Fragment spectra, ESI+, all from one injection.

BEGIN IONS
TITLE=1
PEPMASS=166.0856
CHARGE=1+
79.054 6 C6H7+ (piece *c1ccccc1)
91.054 5 C7H7+ benzyl/tropylium
93.069 6 C7H9+ (piece *Cc1ccccc1)
95.049 5 C6H7O+ (C3H5NO lost)
103.054 71 C8H7+ (CH5NO2 lost)
104.057 5
105.045 12
118.064 2 C8H8N+ (CH4O2 lost)
119.071 3
120.080 100 C8H10N+ phenylalanine immonium
121.082 5
END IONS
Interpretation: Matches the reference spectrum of Phenylalanine. Formula C9H11NO2, ion [M+H]+, structure NC(Cc1ccccc1)C(=O)O. Compound class: Carboxylic acids and derivatives. Retention time: 0.5 min.

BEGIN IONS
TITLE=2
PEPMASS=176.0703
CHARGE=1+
89.038 4 C7H5+ (C3H5NO2 lost)
95.049 1
103.054 5 C8H7+ (C2H3NO2 lost)
105.045 2
107.050 1
117.033 4 C8H5O+ (C2H5NO lost)
120.081 4 C8H10N+ (C2O2 lost)
121.065 1
130.064 21 C9H8N+ (CH2O2 lost)
131.071 4
133.051 10
134.057 2
135.043 6
146.058 1
147.066 7
148.075 27 C9H10NO+ (CO lost)
149.077 1
158.061 2
159.064 1
160.039 2 C9H6NO2+ (CH4 lost)
161.046 1
176.070 100 precursor
END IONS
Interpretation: Ion C10H10NO2+, likely [M+H]+ of C10H9NO2; structure open. Retention time: 0.6 min.
Structure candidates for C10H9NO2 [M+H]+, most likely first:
- 1-methylisoquinoline-6,7-diol, Cc1nccc2cc(O)c(O)cc12: 6%
- 2-methylquinoline-6,7-diol, Cc1ccc2cc(O)c(O)cc2n1: 4%
- something else: 90%

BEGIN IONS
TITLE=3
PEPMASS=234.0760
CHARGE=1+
118.064 4 C8H8N+
128.053 8
129.067 5
131.084 4
142.067 18
146.059 9
146.095 4
156.042 13 C7H8O4+•
159.070 4
160.039 8 C9H6NO2+ (C3H6O2 lost)
160.073 9
170.061 10
172.047 4
174.055 30 C10H8NO2+ (C2H4O2 lost)
178.049 11 C9H8NO3+ (C3H4O lost)
187.075 14
188.070 78 C11H10NO2+ (CH2O2 lost)
189.075 9
215.071 8
216.066 100 C12H10NO3+ (H2O lost)
217.068 13
234.073 7 precursor
END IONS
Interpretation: Ion formula C12H12NO4+; adduct and structure open. Another ion of the same compound would help confirm this. Retention time: 0.6 min.

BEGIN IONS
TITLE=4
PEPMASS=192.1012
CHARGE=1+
135.045 4
148.075 23 C9H10NO+ (C2H4O lost)
149.083 33 C9H11NO+•
150.090 6
176.065 3
177.078 100 C10H11NO2+•
178.083 8
192.101 38 precursor
END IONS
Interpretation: Ion formula C11H14NO2+; adduct and structure open. Retention time: 0.7 min.

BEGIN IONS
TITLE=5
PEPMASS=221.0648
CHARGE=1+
68.998 38 C3HO2+
87.006 19
105.017 8
111.008 85 C5H3O3+
112.009 6
115.002 3
115.039 57 C5H7O3+
119.087 2
129.017 100 C5H5O4+ (C3H8O3 lost)
130.023 3
133.049 85 C5H9O4+ (C3H4O3 lost)
134.035 2
139.002 99
140.006 5
147.118 3
157.014 12
157.049 94 C7H9O4+ (CH2O2 + H2O lost)
158.051 8
174.055 6
176.092 3
192.066 4
204.135 3
END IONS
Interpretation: Ion C8H13O7+, likely [M+H]+ of C8H12O7; structure open. Class: Carboxylic acids and derivatives. Retention time: 0.8 min.
Structure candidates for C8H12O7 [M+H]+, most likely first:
- 2-(2-ethoxy-2-oxoethyl)-2-hydroxybutanedioic acid, CCOC(=O)CC(O)(CC(=O)O)C(=O)O: 40%
- Citronensauredimethylester, COC(=O)CC(O)(CC(=O)OC)C(=O)O: 4%
- 3-ethoxycarbonyl-3-hydroxypentanedioic acid, CCOC(=O)C(O)(CC(=O)O)CC(=O)O: 3%
- something else: 53%

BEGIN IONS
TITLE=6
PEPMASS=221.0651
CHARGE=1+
68.998 17 C3HO2+
87.008 6 C3H3O3+
105.018 2
111.007 76 C5H3O3+
112.011 3
115.001 3
115.039 9 C5H7O3+
129.018 33 C5H5O4+ (C3H8O3 lost)
133.048 14
139.002 100
140.006 4
157.012 9 C6H5O5+ (C2H8O2 lost)
157.049 20 C7H9O4+ (CH2O2 + H2O lost)
END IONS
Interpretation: Ion C8H13O7+, likely [M+H]+ of C8H12O7; structure open. Class: Carboxylic acids and derivatives. Retention time: 0.8 min.
Structure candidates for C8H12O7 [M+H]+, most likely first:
- 2-(2-ethoxy-2-oxoethyl)-2-hydroxybutanedioic acid, CCOC(=O)CC(O)(CC(=O)O)C(=O)O: 40%
- Citronensauredimethylester, COC(=O)CC(O)(CC(=O)OC)C(=O)O: 4%
- 3-ethoxycarbonyl-3-hydroxypentanedioic acid, CCOC(=O)C(O)(CC(=O)O)CC(=O)O: 3%
- something else: 53%

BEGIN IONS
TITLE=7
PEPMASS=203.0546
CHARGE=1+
68.998 15 C3HO2+
111.008 100 C5H3O3+ (C3H8O3 lost)
112.011 4
129.017 3
139.002 70
140.006 5
157.014 3
178.051 3
END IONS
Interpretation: Ion C8H11O6+, likely [M+H]+ of C8H10O6; structure open. Class: Carboxylic acids and derivatives. Retention time: 0.8 min.
Structure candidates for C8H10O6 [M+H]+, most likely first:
- Ethyl aconitate, CCOC(=O)C=C(CC(=O)O)C(=O)O: 30%
- 3-ethoxycarbonylpent-2-enedioic acid, CCOC(=O)C(=CC(=O)O)CC(=O)O: 22%
- 2-(3-ethoxy-3-oxopropylidene)propanedioic acid, CCOC(=O)CC=C(C(=O)O)C(=O)O: 5%
- something else: 43%

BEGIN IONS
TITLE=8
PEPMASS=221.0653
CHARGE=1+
68.998 13 C3HO2+
87.008 5 C3H3O3+
111.007 76 C5H3O3+
112.011 3
115.003 2
115.039 5 C5H7O3+
129.018 25 C5H5O4+ (C3H8O3 lost)
133.049 8 C5H9O4+ (C3H4O3 lost)
139.002 100
140.006 5
157.013 8 C6H5O5+ (C2H8O2 lost)
157.049 10 C7H9O4+ (CH2O2 + H2O lost)
END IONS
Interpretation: Ion C8H13O7+, likely [M+H]+ of C8H12O7; structure open. Class: Carboxylic acids and derivatives. Retention time: 0.9 min.
Structure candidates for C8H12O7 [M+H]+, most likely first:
- 2-(2-ethoxy-2-oxoethyl)-2-hydroxybutanedioic acid, CCOC(=O)CC(O)(CC(=O)O)C(=O)O: 40%
- Citronensauredimethylester, COC(=O)CC(O)(CC(=O)OC)C(=O)O: 4%
- 3-ethoxycarbonyl-3-hydroxypentanedioic acid, CCOC(=O)C(O)(CC(=O)O)CC(=O)O: 3%
- something else: 53%

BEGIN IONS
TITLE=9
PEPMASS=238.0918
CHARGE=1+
68.998 4 C3HO2+
87.008 2
111.007 41 C5H3O3+
115.003 2
115.039 7 C5H7O3+
129.018 28 C5H5O4+
133.049 11 C5H9O4+
139.002 100
140.005 5
157.013 18 C6H5O5+ (C2H11NO2 lost)
157.049 25 C7H9O4+ (CH7NO3 lost)
185.044 5 C8H9O5+ (2 H2O + NH3 lost)
END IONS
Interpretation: Ion C8H16NO7+, likely [M+NH4]+ of C8H12O7; structure open. Class: Carboxylic acids and derivatives. Retention time: 0.9 min.
Structure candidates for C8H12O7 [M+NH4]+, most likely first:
- 2-(2-ethoxy-2-oxoethyl)-2-hydroxybutanedioic acid, CCOC(=O)CC(O)(CC(=O)O)C(=O)O: 24%
- 3-ethoxycarbonyl-3-hydroxypentanedioic acid, CCOC(=O)C(O)(CC(=O)O)CC(=O)O: 6%
- something else: 70%

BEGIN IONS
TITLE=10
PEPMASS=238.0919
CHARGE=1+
68.998 5 C3HO2+
87.008 2
111.007 43 C5H3O3+
115.002 2
115.039 7 C5H7O3+
120.007 2
129.018 28 C5H5O4+
133.049 9 C5H9O4+
139.002 100
140.006 5
157.013 17 C6H5O5+ (C2H11NO2 lost)
157.049 21 C7H9O4+ (CH7NO3 lost)
185.045 4 C8H9O5+ (2 H2O + NH3 lost)
END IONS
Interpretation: Ion C8H16NO7+, likely [M+NH4]+ of C8H12O7; structure open. Class: Carboxylic acids and derivatives. Retention time: 0.9 min.
Structure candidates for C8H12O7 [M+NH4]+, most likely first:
- 2-(2-ethoxy-2-oxoethyl)-2-hydroxybutanedioic acid, CCOC(=O)CC(O)(CC(=O)O)C(=O)O: 24%
- 3-ethoxycarbonyl-3-hydroxypentanedioic acid, CCOC(=O)C(O)(CC(=O)O)CC(=O)O: 6%
- something else: 70%

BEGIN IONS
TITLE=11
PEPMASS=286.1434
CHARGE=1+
72.082 5
115.055 12 C9H7+
116.058 6
135.043 40
138.089 8
143.049 20 C10H7O+
171.043 13 C11H7O2+
173.063 6
201.055 100 C12H9O3+ (piece *C(=O)C=CC=Cc1ccc2c(c1)OCO2)
202.059 8
286.144 24 precursor
END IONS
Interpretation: [M+H]+ of Piperine (C17H19NO3); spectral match. O=C(C=CC=Cc1ccc2c(c1)OCO2)N1CCCCC1. Belongs to Alkaloids and derivatives. Retention time: 1.2 min.

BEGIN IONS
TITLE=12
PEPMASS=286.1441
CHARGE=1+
112.077 6
115.054 15 C9H7+
135.043 47
143.049 26 C10H7O+
171.046 17
172.050 5
173.060 10 C11H9O2+ (piece *C=CC=Cc1ccc2c(c1)OCO2)
174.054 9
201.054 100 C12H9O3+ (piece *C(=O)C=CC=Cc1ccc2c(c1)OCO2)
202.061 7
286.140 12
END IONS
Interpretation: Piperine, C17H19NO3, [M+H]+, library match (level 2). SMILES O=C(C=CC=Cc1ccc2c(c1)OCO2)N1CCCCC1. Class: Alkaloids and derivatives. Retention time: 1.5 min.

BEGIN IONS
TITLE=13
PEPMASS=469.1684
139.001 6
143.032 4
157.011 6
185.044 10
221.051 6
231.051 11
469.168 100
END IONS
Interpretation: Unknown. Retention time: 2.8 min.

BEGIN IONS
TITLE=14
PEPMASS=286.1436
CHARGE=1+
107.049 100 C7H7O+
108.051 9
115.054 17 C9H7+
135.042 29
137.061 9
143.049 42 C10H7O+
144.052 9
145.065 16 C10H9O+
159.043 10
160.050 9
171.044 18 C11H7O2+
173.060 9 C11H9O2+
175.074 40 C11H11O2+
191.088 9
201.054 77 C12H9O3+ (C5H11N lost)
202.060 10
209.095 33 C15H13O+ (C2H7NO2 lost)
237.091 29 C16H13O2+ (CH7NO lost)
239.072 10
254.092 17
269.117 32 C17H17O3+ (NH3 lost)
286.145 16 precursor
END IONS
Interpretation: Ion formula C17H20NO3+; adduct and structure open. Class: Isoquinolines and derivatives. Retention time: 3.1 min.

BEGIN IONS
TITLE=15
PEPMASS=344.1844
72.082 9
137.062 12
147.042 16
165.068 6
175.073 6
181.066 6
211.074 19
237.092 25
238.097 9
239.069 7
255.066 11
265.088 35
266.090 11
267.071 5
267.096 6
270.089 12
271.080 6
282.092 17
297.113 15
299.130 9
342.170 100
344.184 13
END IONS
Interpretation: Unknown. Retention time: 3.3 min.

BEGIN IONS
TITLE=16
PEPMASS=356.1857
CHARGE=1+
72.082 6 C4H10N+
225.091 3 C15H13O2+
226.099 10 C15H14O2+•
227.105 3
240.078 3 C15H12O3+•
242.094 5 C15H14O3+•
254.093 3 C16H14O3+•
255.100 5
257.117 13 C16H17O3+ (C5H9NO lost)
265.086 7
279.101 8 C18H15O3+ (C3H11NO lost)
280.109 24 C18H16O3+•
281.080 5
281.113 3
283.096 5 C17H15O4+ (C4H11N lost)
284.103 8
285.112 20 C17H17O4+ (C4H9N lost)
286.116 3
296.104 18 C18H16O4+•
311.127 15 C19H19O4+ (C2H7N lost)
312.132 3
356.185 100 precursor
END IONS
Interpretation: Ion formula C21H26NO4+; adduct and structure open. Retention time: 3.4 min.

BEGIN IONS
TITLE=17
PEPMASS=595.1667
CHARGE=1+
307.060 33 C18H11O5+
325.071 91 C18H13O6+
326.074 23
337.071 76 C19H13O6+
338.075 22
349.071 30
355.082 79 C19H15O7+
379.080 100
380.086 26
391.081 47
403.082 36
409.091 67
421.090 56
427.104 43
439.103 67
457.113 85 C23H21O10+
458.117 23
475.122 28 C23H23O11+
481.113 25 C25H21O10+
523.127 25
541.135 31 C27H25O12+ (3 H2O lost)
559.143 31 C27H27O13+ (2 H2O lost)
END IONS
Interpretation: [M+H]+ of Vicenin 2 (C27H30O15); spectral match. c12oc(-c3ccc(O)cc3)cc(=O)c1c(O)c(C1OC(CO)C(O)C(O)C1O)c(O)c2C1OC(CO)C(O)C(O)C1O Ambiguous: 5,7-dihydroxy-3-(4-hydroxyphenyl)-6,8-bis[3,4,5-trihydroxy-6-(hydroxymethyl)oxan-2-yl]chromen-4-one (O=c1c(-c2ccc(O)cc2)coc2c(C3OC(CO)C(O)C(O)C3O)c(O)c(C3OC(CO)C(O)C(O)C3O)c(O)c12) fits too. (Phenylpropanoids and polyketides > Flavonoids). Retention time: 3.4 min.

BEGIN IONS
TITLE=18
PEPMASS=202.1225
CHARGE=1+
130.064 3
131.071 4
145.089 15 C10H11N+•
146.096 6 C10H12N+ (C3H4O lost)
159.067 6
173.083 6
174.091 100 C11H12NO+ (C2H4 lost)
175.094 9
202.123 18 precursor
END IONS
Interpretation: Ion C13H16NO+, likely [M+H]+ of C13H15NO; structure open. Class: Quinolines and derivatives. Retention time: 3.7 min.
Structure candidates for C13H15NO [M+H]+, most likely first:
- 6-ethoxy-2,4-dimethylquinoline, CCOc1ccc2nc(C)cc(C)c2c1: 53%
- something else: 47%

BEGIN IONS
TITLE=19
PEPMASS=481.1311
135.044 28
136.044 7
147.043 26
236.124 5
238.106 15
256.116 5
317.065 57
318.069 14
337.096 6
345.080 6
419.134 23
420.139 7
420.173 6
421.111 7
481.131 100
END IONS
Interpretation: Unassigned. Retention time: 3.8 min.

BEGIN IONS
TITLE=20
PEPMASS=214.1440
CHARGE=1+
84.081 4
86.096 4 C5H12N+
103.054 7 C8H7+
112.076 30 C6H10NO+
131.048 7
154.122 16 C9H16NO+ (C2H4O2 lost)
168.138 100 C10H18NO+ (CH2O2 lost)
169.140 5
196.135 12
END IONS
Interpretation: Ion C11H20NO3+, likely [M+H]+ of C11H19NO3; structure open. Retention time: 3.9 min.
Structure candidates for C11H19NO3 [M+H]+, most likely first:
- 6-oxo-6-piperidin-1-ylhexanoic acid, O=C(O)CCCCC(=O)N1CCCCC1 (in silico): 10%
- something else: 90%

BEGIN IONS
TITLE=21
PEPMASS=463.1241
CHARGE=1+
313.071 67 C17H13O6+
314.075 18
325.070 6 C18H13O6+
327.087 6 C18H15O6+
328.057 6
339.086 6 C19H15O6+
343.081 100 C18H15O7+
344.084 24
345.088 4
353.103 14
355.081 5
367.081 24 C20H15O7+ (C2H8O4 lost)
373.091 7
379.080 7 C21H15O7+ (CH8O4 lost)
381.098 8
397.091 9 C21H17O8+ (CH6O3 lost)
409.092 15 C22H17O8+ (3 H2O lost)
410.094 5
427.103 30 C22H19O9+ (2 H2O lost)
428.103 6
445.116 19
463.123 11 precursor
END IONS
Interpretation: Tentative: Isoscoparin (C22H22O11, [M+H]+), COc1cc(-c2cc(=O)c3c(O)c(C4OC(CO)C(O)C(O)C4O)c(O)cc3o2)ccc1O, or a close isomer. The spectrum does not separate it from Swertiajaponin (COc1cc2oc(-c3ccc(O)c(O)c3)cc(=O)c2c(O)c1C1OC(CO)C(O)C(O)C1O). Belongs to Phenylpropanoids and polyketides / Flavonoids. Retention time: 3.9 min.

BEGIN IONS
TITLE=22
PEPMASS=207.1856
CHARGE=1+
97.028 8
113.039 4
121.064 9
122.094 4
124.112 63 C8H14N+ (C5H9N lost)
133.066 4
138.127 38 C9H16N+ (C4H7N lost)
149.023 6
151.076 6
162.031 9
163.041 8
164.045 9
164.105 12
177.016 5
192.040 8
207.186 100 precursor
END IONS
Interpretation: Ion formula C13H23N2+; adduct and structure open. Retention time: 3.9 min.

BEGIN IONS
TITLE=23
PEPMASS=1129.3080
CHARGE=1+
271.060 100 C15H11O5+
272.062 16
301.072 2
303.087 3
433.111 6
565.155 24
566.159 8
567.159 3
END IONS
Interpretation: Ion formula C52H57O28+; adduct and structure open. Retention time: 4.1 min.
Structure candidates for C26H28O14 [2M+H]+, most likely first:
- Apiin, O=c1cc(-c2ccc(O)cc2)oc2cc(OC3OC(CO)C(O)C(O)C3OC3OCC(O)(CO)C3O)cc(O)c12: 17%
- something else: 83%

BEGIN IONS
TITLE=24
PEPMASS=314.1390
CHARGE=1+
91.055 4 C7H7+ benzyl/tropylium
93.070 5 C7H9+
95.048 2
103.053 8 C8H7+
105.045 4
117.035 19
121.065 75 C8H9O+ (piece *CCc1ccc(O)cc1)
122.069 4
131.048 3
135.045 8
145.028 92 C9H5O2+
146.031 8
149.058 18
159.037 2
177.054 100 C10H9O3+ feruloyl acylium
178.059 9
181.049 3
194.081 4 C10H12NO3+ (piece *NC(=O)C=Cc1ccc(O)c(OC)c1)
215.033 7
217.064 9
279.126 3
314.136 5 precursor
END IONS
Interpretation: [M+H]+, C18H19NO4, COc1cc(C=CC(=O)NCCc2ccc(O)cc2)ccc1O, feruloyltyramine [level 2]. (Phenols). Retention time: 4.3 min.

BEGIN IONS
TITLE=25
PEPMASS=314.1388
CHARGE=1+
91.054 4 C7H7+ benzyl/tropylium
93.070 5 C7H9+
103.054 8 C8H7+
105.045 3
117.033 15 C8H5O+
121.065 64 C8H9O+ (piece *CCc1ccc(O)cc1)
122.068 5
145.028 78 C9H5O2+
146.031 7
149.059 14 C9H9O2+ (piece *C=Cc1ccc(O)c(OC)c1)
177.054 100 C10H9O3+ feruloyl acylium
178.058 9
194.081 2 C10H12NO3+ (piece *NC(=O)C=Cc1ccc(O)c(OC)c1)
314.138 5 precursor
END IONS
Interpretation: Level 2: feruloyltyramine | C18H19NO4 | [M+H]+ | COc1cc(C=CC(=O)NCCc2ccc(O)cc2)ccc1O. (Benzenoids / Phenols). Retention time: 4.4 min.

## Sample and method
Source given for the study: food metagenome
Acquired on: maXis
Sample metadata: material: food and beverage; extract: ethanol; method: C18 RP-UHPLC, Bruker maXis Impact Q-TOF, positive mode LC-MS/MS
Title: Global Foodomics dataset 3500
